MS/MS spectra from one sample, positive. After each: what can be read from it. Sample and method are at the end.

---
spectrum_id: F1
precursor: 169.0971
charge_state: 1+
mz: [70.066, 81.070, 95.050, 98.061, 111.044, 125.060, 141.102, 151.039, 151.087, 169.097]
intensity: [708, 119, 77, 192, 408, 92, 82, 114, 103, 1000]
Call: Composition C8H13N2O2+; not identified further. Confidence 0.99. Eluted at 0.7 min.
Peak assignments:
m/z 70.066 C4H8N+ (C4H5NO2 lost)
m/z 81.070 C6H9+ (C2H4N2O2 lost)
m/z 95.050 C6H7O+ (C2H6N2O lost)
m/z 98.061 C5H8NO+ (C3H5NO lost)
m/z 111.044 C6H7O2+ (C2H6N2 lost)
m/z 125.060 C7H9O2+ (CH4N2 lost)
m/z 141.102 C7H13N2O+ (CO lost)
m/z 151.087 C8H11N2O+ (H2O lost)
m/z 169.097 C8H13N2O2+ (precursor)

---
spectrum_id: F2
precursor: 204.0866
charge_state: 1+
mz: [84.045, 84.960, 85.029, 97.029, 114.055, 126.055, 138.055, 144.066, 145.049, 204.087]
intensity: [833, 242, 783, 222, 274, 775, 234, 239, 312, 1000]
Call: Composition C8H14NO5+; not identified further. Confidence 0.99. Eluted at 0.7 min.
Peak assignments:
m/z 84.045 C4H6NO+
m/z 85.029 C4H5O2+
m/z 97.029 C5H5O2+
m/z 114.055 C5H8NO2+ (C3H6O3 lost)
m/z 126.055 C6H8NO2+ (C2H6O3 lost)
m/z 138.055 C7H8NO2+ (CH6O3 lost)
m/z 144.066 C6H10NO3+ (C2H4O2 lost)
m/z 145.049 C6H9O4+ (C2H5NO lost)
m/z 204.087 C8H14NO5+ (precursor)

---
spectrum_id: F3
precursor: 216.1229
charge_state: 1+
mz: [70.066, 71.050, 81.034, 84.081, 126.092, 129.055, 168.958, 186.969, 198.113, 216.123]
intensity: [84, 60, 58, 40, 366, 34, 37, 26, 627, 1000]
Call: Composition C10H18NO4+; not identified further. Confidence 1.00. Eluted at 0.7 min.
Peak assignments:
m/z 70.066 C4H8N+
m/z 71.050 C4H7O+
m/z 81.034 C5H5O+
m/z 84.081 C5H10N+
m/z 126.092 C7H12NO+ (C3H6O3 lost)
m/z 129.055 C6H9O3+ (C4H9NO lost)
m/z 198.113 C10H16NO3+ (H2O lost)
m/z 216.123 C10H18NO4+ (precursor)

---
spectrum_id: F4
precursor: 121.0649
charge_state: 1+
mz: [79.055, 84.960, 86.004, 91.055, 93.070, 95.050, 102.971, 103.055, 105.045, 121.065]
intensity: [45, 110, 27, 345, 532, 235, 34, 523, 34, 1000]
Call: Composition C8H9O+; not identified further. Confidence 1.00. Eluted at 0.7 min.
Peak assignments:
m/z 79.055 C6H7+ (C2H2O lost)
m/z 91.055 C7H7+ (CH2O lost)
m/z 93.070 C7H9+ (CO lost)
m/z 95.050 C6H7O+ (C2H2 lost)
m/z 103.055 C8H7+ (H2O lost)
m/z 121.065 C8H9O+ (precursor)

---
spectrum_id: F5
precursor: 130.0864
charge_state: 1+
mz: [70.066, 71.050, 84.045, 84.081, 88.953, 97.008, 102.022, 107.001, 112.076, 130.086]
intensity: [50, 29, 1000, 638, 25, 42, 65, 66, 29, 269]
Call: Composition C6H12NO2+; not identified further. Confidence 1.00. Eluted at 0.8 min.
Peak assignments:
m/z 70.066 C4H8N+ (C2H4O2 lost)
m/z 84.045 C4H6NO+ (C2H6O lost)
m/z 84.081 C5H10N+ (CH2O2 lost)
m/z 130.086 C6H12NO2+ (precursor)

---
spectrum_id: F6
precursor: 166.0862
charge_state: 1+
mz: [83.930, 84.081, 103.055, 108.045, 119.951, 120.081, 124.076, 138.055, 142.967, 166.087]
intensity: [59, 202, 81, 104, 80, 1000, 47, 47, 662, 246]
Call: C9H12NO2+; most likely C9H11NO2 as [M+H]+. No structure assigned. Confidence 0.95. Eluted at 0.8 min.
Ranked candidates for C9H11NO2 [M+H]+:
Phenylalanine, NC(Cc1ccccc1)C(=O)O (0.47)
other (0.53)
Peak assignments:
m/z 84.081 C5H10N+ (C4H2O2 lost)
m/z 103.055 C8H7+ (CH5NO2 lost)
m/z 108.045 C6H6NO+ (C3H6O lost)
m/z 120.081 C8H10N+ (CH2O2 lost)
m/z 124.076 C7H10NO+ (C2H2O lost)
m/z 138.055 C7H8NO2+ (C2H4 lost)
m/z 166.087 C9H12NO2+ (precursor)

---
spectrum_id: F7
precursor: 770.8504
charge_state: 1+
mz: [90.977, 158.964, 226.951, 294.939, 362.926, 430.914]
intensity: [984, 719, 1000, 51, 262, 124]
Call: Not annotated. Eluted at 0.9 min.

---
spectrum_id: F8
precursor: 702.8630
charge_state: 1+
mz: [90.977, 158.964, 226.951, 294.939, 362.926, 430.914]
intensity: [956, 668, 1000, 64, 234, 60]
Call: Unassigned. Eluted at 0.9 min.

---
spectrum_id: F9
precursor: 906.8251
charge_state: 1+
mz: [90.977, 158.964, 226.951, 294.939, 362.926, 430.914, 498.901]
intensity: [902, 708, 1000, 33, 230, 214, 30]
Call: No annotation. Eluted at 0.9 min.

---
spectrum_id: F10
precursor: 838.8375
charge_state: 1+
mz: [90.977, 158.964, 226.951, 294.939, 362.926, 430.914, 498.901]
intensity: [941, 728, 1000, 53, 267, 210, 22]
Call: No confident match or formula. Eluted at 0.9 min.

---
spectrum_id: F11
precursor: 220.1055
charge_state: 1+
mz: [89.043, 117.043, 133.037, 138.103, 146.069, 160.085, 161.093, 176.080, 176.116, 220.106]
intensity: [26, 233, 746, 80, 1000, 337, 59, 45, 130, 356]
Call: C9H15N3NaO2+; most likely C9H15N3O2 as [M+Na]+. No structure assigned. Likely class: Carboxylic acids and derivatives. Confidence 0.99. Eluted at 1.1 min.
Ranked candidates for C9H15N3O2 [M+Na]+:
Hercynine, C[N+](C)(C)C(Cc1cnc[nH]1)C(=O)[O-] (0.35)
2-[ethyl(methyl)amino]-3-(1H-imidazol-5-yl)propanoic acid, CCN(C)C(Cc1cnc[nH]1)C(=O)O (0.10)
other (0.55)
Peak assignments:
m/z 117.043 C5H6N2Na+
m/z 133.037 C5H6N2NaO+ (C4H9NO lost)
m/z 138.103 C7H12N3+ (C2H3NaO2 lost)
m/z 146.069 C6H9N3Na+ (C3H6O2 lost)
m/z 160.085 C7H11N3Na+ (C2H4O2 lost)
m/z 176.080 C7H11N3NaO+ (C2H4O lost)
m/z 176.116 C8H15N3Na+ (CO2 lost)
m/z 220.106 C9H15N3NaO2+ (precursor)

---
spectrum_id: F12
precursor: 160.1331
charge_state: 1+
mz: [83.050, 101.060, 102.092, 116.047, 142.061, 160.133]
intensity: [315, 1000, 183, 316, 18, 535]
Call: Composition C8H18NO2+; not identified further. Confidence 1.00. Eluted at 1.2 min.
Peak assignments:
m/z 83.050 C5H7O+ (C3H11NO lost)
m/z 101.060 C5H9O2+ (C3H9N lost)
m/z 102.092 C5H12NO+ (C3H6O lost)
m/z 160.133 C8H18NO2+ (precursor)

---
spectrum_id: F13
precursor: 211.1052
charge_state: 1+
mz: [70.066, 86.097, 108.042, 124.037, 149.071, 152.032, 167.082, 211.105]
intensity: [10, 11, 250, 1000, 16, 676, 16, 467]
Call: C8H16N2NaO3+; most likely C8H16N2O3 as [M+Na]+. No structure assigned. Likely class: Carboxylic acids and derivatives. Confidence 0.98. Eluted at 1.2 min.
Ranked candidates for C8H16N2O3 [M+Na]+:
DIBOA tetrahexose, C[N+](C)(C)C(CCC(N)=O)C(=O)[O-] (0.25)
other (0.75)
Peak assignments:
m/z 108.042 C4H7NNaO+
m/z 124.037 C4H7NNaO2+ (C4H9NO lost)
m/z 152.032 C5H7NNaO3+ (C3H9N lost)
m/z 211.105 C8H16N2NaO3+ (precursor)

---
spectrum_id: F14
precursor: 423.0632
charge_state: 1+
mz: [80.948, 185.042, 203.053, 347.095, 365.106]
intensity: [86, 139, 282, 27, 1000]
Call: Not annotated. Eluted at 1.2 min.

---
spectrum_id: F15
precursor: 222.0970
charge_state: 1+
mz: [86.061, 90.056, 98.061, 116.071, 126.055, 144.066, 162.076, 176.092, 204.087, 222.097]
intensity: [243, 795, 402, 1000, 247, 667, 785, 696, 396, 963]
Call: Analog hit: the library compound | O=C(O)CC(NCC(O)C(O)CO)C(=O)O | [M+H]+ | delta -15.9949 | -O. That gives C8H15NO6 ([M+H]+). The formula is firmer than the structure. Eluted at 1.2 min.
Peak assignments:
m/z 86.061 C4H8NO+
m/z 98.061 C5H8NO+
m/z 116.071 C5H10NO2+
m/z 126.055 C6H8NO2+ (C2H8O4 lost)
m/z 144.066 C6H10NO3+ (C2H6O3 lost)
m/z 162.076 C6H12NO4+ (C2H4O2 lost)
m/z 176.092 C7H14NO4+ (CH2O2 lost)
m/z 204.087 C8H14NO5+ (H2O lost)
m/z 222.097 C8H16NO6+ (precursor)

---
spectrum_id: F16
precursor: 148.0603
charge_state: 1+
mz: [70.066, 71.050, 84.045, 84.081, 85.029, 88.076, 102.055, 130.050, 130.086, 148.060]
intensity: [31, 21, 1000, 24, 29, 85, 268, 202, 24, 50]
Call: glutamic acid, NC(CCC(=O)O)C(=O)O; C5H9NO4, [M+H]+. No standard was run. Confidence 0.92. Eluted at 1.2 min.
Ranked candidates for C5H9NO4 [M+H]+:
glutamic acid, NC(CCC(=O)O)C(=O)O (0.92)
other (0.08)
Peak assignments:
m/z 84.045 C4H6NO+ (CH2O2 + H2O lost)
m/z 102.055 C4H8NO2+ (CH2O2 lost)
m/z 130.050 C5H8NO3+ (H2O lost)
m/z 148.060 C5H10NO4+ (precursor)

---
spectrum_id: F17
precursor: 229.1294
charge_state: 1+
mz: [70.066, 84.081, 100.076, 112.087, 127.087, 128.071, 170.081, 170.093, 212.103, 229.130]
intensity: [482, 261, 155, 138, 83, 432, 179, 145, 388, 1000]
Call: Composition C9H17N4O3+; not identified further. Likely class: Carboxylic acids and derivatives. Confidence 0.99. Eluted at 1.3 min.
Peak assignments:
m/z 70.066 C4H8N+
m/z 84.081 C5H10N+
m/z 100.076 C5H10NO+
m/z 112.087 C5H10N3+
m/z 127.087 C6H11N2O+
m/z 128.071 C6H10NO2+
m/z 170.081 C8H12NO3+ (CH5N3 lost)
m/z 170.093 C7H12N3O2+ (C2H5NO lost)
m/z 212.103 C9H14N3O3+ (NH3 lost)
m/z 229.130 C9H17N4O3+ (precursor)

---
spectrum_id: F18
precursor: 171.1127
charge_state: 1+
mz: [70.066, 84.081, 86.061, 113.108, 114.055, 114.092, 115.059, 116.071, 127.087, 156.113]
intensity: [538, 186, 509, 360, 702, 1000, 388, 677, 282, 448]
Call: Composition C8H15N2O2+; not identified further. Confidence 0.99. Eluted at 1.3 min.
Peak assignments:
m/z 70.066 C4H8N+
m/z 84.081 C5H10N+ (C3H5NO2 lost)
m/z 86.061 C4H8NO+ (C4H7NO lost)
m/z 113.108 C6H13N2+ (C2H2O2 lost)
m/z 114.055 C5H8NO2+ (C3H7N lost)
m/z 114.092 C6H12NO+ (C2H3NO lost)
m/z 116.071 C5H10NO2+ (C3H5N lost)
m/z 127.087 C6H11N2O+ (C2H4O lost)

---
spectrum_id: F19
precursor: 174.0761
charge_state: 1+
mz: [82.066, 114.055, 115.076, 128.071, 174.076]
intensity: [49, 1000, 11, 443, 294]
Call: C7H12NO4+; most likely C7H11NO4 as [M+H]+. No structure assigned. Likely class: Carboxylic acids and derivatives. Confidence 0.90. Eluted at 1.3 min.
Peak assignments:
m/z 82.066 C5H8N+ (C2H4O4 lost)
m/z 114.055 C5H8NO2+ (C2H4O2 lost)
m/z 128.071 C6H10NO2+ (CH2O2 lost)
m/z 174.076 C7H12NO4+ (precursor)

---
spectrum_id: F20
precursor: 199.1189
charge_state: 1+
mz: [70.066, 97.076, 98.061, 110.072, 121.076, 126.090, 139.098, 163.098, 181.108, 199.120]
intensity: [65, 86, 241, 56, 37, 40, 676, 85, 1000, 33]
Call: Composition C8H15N4O2+; not identified further. Confidence 1.00. Eluted at 1.3 min.
Peak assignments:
m/z 70.066 C4H8N+
m/z 97.076 C5H9N2+
m/z 98.061 C5H8NO+
m/z 110.072 C5H8N3+ (C3H7NO2 lost)
m/z 139.098 C6H11N4+ (C2H4O2 lost)
m/z 163.098 C8H11N4+ (2 H2O lost)
m/z 181.108 C8H13N4O+ (H2O lost)
m/z 199.120 C8H15N4O2+ (precursor)

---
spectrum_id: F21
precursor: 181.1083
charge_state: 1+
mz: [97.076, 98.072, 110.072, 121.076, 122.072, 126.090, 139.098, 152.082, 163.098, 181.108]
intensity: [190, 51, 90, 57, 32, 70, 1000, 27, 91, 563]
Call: Composition C8H13N4O+; not identified further. Confidence 1.00. Eluted at 1.3 min.
Peak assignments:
m/z 97.076 C5H9N2+ (C3H4N2O lost)
m/z 98.072 C4H8N3+ (C4H5NO lost)
m/z 110.072 C5H8N3+ (C3H5NO lost)
m/z 121.076 C7H9N2+ (CH4N2O lost)
m/z 139.098 C6H11N4+ (C2H2O lost)
m/z 163.098 C8H11N4+ (H2O lost)
m/z 181.108 C8H13N4O+ (precursor)

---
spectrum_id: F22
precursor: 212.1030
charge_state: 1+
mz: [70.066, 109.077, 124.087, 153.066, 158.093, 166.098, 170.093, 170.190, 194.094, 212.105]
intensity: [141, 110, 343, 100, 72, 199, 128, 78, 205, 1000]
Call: C9H14N3O3+; most likely C9H13N3O3 as [M+H]+. No structure assigned. Likely class: Carboxylic acids and derivatives. Confidence 0.98. Eluted at 1.3 min.
Ranked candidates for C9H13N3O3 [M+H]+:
N-Acetyl-3-methylhistidine, CC(=O)NC(Cc1cncn1C)C(=O)O (0.22)
N-Acetyl-1-methyl-histidine, CC(=O)NC(Cc1cn(C)cn1)C(=O)O (0.14)
other (0.64)
Peak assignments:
m/z 70.066 C4H8N+
m/z 109.077 C6H9N2+
m/z 124.087 C6H10N3+ (C3H4O3 lost)
m/z 153.066 C7H9N2O2+ (C2H5NO lost)
m/z 158.093 C6H12N3O2+ (C3H2O lost)
m/z 166.098 C8H12N3O+ (CH2O2 lost)
m/z 170.093 C7H12N3O2+ (C2H2O lost)
m/z 212.105 C9H14N3O3+ (precursor)

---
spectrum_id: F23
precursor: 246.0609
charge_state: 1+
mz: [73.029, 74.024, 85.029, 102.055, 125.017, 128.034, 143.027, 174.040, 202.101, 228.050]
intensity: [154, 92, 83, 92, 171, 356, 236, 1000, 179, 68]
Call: Composition C9H12NO7+; not identified further. Confidence 0.99. Eluted at 1.4 min.
Peak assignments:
m/z 73.029 C3H5O2+
m/z 74.024 C2H4NO2+
m/z 85.029 C4H5O2+
m/z 102.055 C4H8NO2+
m/z 128.034 C5H6NO3+
m/z 174.040 C6H8NO5+ (C3H4O2 lost)
m/z 228.050 C9H10NO6+ (H2O lost)

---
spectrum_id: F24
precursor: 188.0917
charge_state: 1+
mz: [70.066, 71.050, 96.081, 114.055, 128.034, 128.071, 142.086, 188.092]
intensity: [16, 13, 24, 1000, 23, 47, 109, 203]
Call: C8H14NO4+; most likely C8H13NO4 as [M+H]+. No structure assigned. Confidence 0.83. Eluted at 1.4 min.
Peak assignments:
m/z 114.055 C5H8NO2+ (C3H6O2 lost)
m/z 128.071 C6H10NO2+ (C2H4O2 lost)
m/z 142.086 C7H12NO2+ (CH2O2 lost)
m/z 188.092 C8H14NO4+ (precursor)

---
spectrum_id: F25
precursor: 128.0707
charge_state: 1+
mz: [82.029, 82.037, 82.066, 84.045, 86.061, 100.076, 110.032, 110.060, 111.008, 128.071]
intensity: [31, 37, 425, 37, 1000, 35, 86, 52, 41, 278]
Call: C6H10NO2+; most likely C6H9NO2 as [M+H]+. No structure assigned. Confidence 0.77. Eluted at 1.4 min.
Peak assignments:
m/z 82.066 C5H8N+ (CH2O2 lost)
m/z 86.061 C4H8NO+ (C2H2O lost)
m/z 110.060 C6H8NO+ (H2O lost)
m/z 128.071 C6H10NO2+ (precursor)

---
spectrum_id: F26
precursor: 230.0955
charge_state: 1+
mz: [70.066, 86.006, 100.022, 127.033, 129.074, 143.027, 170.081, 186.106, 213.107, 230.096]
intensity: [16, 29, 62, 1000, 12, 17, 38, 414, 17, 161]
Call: C9H15N3O2S, seen as [M+H]+. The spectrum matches Ergothioneine, C[N+](C)(C)C(Cc1c[nH]c(=S)[nH]1)C(=O)[O-] (MSI level 2). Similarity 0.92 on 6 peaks. Eluted at 1.4 min.
Peak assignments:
m/z 86.006 C3H4NS+
m/z 100.022 C4H6NS+
m/z 127.033 C5H7N2S+
m/z 143.027 C5H7N2OS+ (C4H9NO lost)
m/z 186.106 C8H16N3S+ (CO2 lost)
m/z 230.096 C9H16N3O2S+ (precursor)

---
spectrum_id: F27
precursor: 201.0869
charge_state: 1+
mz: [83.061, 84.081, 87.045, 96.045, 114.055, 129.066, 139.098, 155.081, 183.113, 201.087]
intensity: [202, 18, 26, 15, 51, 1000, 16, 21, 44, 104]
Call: Composition C8H13N2O4+; not identified further. Likely class: Carboxylic acids and derivatives. Confidence 0.98. Eluted at 1.5 min.
Peak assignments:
m/z 83.061 C4H7N2+
m/z 114.055 C5H8NO2+ (C3H5NO2 lost)
m/z 129.066 C5H9N2O2+ (C3H4O2 lost)
m/z 201.087 C8H13N2O4+ (precursor)

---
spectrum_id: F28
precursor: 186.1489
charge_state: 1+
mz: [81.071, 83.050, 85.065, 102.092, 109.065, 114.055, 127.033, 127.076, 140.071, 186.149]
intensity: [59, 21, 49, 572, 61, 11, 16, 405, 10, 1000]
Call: Composition C10H20NO2+; not identified further. Confidence 1.00. Eluted at 1.5 min.
Peak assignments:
m/z 81.071 C6H9+
m/z 85.065 C5H9O+
m/z 102.092 C5H12NO+ (C5H8O lost)
m/z 109.065 C7H9O+ (C3H11NO lost)
m/z 127.076 C7H11O2+ (C3H9N lost)
m/z 186.149 C10H20NO2+ (precursor)

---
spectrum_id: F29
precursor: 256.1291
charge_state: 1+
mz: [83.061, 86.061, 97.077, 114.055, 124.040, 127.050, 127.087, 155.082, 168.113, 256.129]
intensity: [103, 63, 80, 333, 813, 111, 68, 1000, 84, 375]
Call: Composition C11H18N3O4+; not identified further. Likely class: Carboxylic acids and derivatives. Confidence 0.96. Eluted at 1.5 min.
Peak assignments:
m/z 83.061 C4H7N2+
m/z 86.061 C4H8NO+
m/z 97.077 C5H9N2+
m/z 114.055 C5H8NO2+
m/z 124.040 C6H6NO2+
m/z 127.050 C5H7N2O2+
m/z 127.087 C6H11N2O+
m/z 155.082 C7H11N2O2+
m/z 168.113 C8H14N3O+ (C3H4O3 lost)
m/z 256.129 C11H18N3O4+ (precursor)

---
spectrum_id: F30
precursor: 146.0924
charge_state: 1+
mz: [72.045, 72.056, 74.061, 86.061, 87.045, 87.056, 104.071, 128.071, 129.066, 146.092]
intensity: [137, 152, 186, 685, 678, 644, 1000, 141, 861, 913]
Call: C5H12N3O2+; most likely C5H11N3O2 as [M+H]+. No structure assigned. Likely class: Carboxylic acids and derivatives. Confidence 0.96. Eluted at 1.5 min.
Peak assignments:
m/z 72.045 C3H6NO+ (C2H6N2O lost)
m/z 74.061 C3H8NO+ (C2H4N2O lost)
m/z 86.061 C4H8NO+ (CH4N2O lost)
m/z 87.045 C4H7O2+ (CH5N3 lost)
m/z 87.056 C3H7N2O+ (C2H5NO lost)
m/z 104.071 C4H10NO2+ (CH2N2 lost)
m/z 129.066 C5H9N2O2+ (NH3 lost)
m/z 146.092 C5H12N3O2+ (precursor)

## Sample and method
Organism: Streptomyces pratensis
Instrument: Q Exactive
Study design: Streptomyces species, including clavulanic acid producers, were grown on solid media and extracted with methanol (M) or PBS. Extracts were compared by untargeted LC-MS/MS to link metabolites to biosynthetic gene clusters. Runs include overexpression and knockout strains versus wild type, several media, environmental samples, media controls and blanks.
This injection: medium: SY; genotype: wild type; extract: PBS
Project: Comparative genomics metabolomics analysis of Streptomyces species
Tags: Clavulanic acid, Streptomyces, Microbial metabolomics
